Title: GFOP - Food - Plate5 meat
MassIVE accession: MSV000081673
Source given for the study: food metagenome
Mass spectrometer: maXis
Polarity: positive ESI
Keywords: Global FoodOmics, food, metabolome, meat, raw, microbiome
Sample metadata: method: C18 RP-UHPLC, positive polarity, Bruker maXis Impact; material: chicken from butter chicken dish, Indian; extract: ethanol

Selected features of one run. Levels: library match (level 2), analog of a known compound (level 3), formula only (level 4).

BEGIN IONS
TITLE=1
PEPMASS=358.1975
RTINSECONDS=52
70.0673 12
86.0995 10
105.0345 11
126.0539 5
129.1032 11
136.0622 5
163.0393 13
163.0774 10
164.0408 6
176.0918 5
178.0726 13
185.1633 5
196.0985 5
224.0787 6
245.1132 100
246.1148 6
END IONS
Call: No confident match or formula.

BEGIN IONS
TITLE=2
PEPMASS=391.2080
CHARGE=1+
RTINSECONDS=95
84.0809 6 C5H10N+
116.0712 11 C5H10NO2+
120.0806 5 C8H10N+
138.0535 5 C7H8NO2+
150.0901 5 C9H12NO+
164.1062 10 C10H14NO+
198.1185 5
212.1292 11 C11H18NO3+
216.1222 14 C10H18NO4+
229.1540 6 C11H21N2O3+
230.1401 100 C14H18N2O+•
231.1423 16
242.1062 7
248.1484 9 C11H22NO5+
307.1643 24 C16H23N2O4+ (loss of CH8O4)
309.1819 14 C16H25N2O4+ (loss of CH6O4)
355.1849 19 C17H27N2O6+ (loss of 2 H2O)
357.2026 9
373.1953 6 C17H29N2O7+ (loss of H2O)
END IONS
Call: Likely formula C17H30N2O8 ([M+H]+, ion C17H31N2O8+). (p = 0.91).
Candidates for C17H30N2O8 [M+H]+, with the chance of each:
  17% CC(C)CC(NCC(=O)C(O)C(O)C(O)CO)C(=O)N1CCCC1C(=O)O (in silico)
  3% CCC(C)C(NCC(=O)C(O)C(O)C(O)CO)C(=O)N1CCCC1C(=O)O (in silico)
  80% something else

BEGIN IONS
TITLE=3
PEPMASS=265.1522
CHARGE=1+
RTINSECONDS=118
117.0340 21 C8H5O+
120.0804 5
145.0286 77 C9H5O2+
146.0326 7
149.0590 19 C9H9O2+ from *C=Cc1ccc(O)c(OC)c1
177.0544 100 C10H9O3+ feruloyl acylium
178.0589 8
END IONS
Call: Feruloylputrescine, C14H20N2O3, [M+H]+, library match (level 2). SMILES Oc1ccc(C=CC(=O)NCCCCN)cc1OC

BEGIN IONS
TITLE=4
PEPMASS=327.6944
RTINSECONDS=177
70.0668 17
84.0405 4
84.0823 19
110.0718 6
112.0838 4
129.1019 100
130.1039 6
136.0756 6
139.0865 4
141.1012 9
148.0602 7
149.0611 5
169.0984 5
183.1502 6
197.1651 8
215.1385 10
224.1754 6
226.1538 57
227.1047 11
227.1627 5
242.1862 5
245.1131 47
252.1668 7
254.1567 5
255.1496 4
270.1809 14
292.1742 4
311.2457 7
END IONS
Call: No annotation.

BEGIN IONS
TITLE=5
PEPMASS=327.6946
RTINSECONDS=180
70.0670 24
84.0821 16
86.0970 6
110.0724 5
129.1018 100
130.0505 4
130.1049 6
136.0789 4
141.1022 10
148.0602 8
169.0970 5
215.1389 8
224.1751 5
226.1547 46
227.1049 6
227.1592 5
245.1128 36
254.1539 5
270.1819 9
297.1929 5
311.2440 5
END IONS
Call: Unknown.

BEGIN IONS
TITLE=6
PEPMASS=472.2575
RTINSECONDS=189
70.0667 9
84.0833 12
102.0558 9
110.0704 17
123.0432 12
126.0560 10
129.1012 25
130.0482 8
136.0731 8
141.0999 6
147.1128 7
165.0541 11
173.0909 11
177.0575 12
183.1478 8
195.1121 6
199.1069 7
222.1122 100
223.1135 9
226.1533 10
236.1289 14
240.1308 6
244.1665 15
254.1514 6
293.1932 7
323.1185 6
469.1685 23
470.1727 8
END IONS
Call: Unassigned.

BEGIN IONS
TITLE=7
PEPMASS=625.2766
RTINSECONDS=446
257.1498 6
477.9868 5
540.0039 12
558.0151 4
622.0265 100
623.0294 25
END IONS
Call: Not annotated.

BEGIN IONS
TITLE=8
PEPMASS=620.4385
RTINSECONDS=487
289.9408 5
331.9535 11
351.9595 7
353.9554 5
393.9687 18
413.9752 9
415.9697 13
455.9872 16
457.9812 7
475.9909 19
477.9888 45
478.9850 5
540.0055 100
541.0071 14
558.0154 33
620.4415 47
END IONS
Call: Not annotated.

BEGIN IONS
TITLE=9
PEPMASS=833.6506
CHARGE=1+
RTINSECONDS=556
146.9821 12 C2H5NaO4P+
184.0729 100
185.0755 4
650.5841 41
651.5866 17
652.5903 7
774.5771 40 C44H82NNaO6P+ (loss of C3H9N)
775.5779 26 C44H83NNaO6P+•
776.5861 8 C44H84NNaO6P+ (loss of C3H7N)
833.6494 56 C47H91N2NaO6P+ precursor
END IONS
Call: The ion is C47H91N2NaO6P+. (p = 0.97)
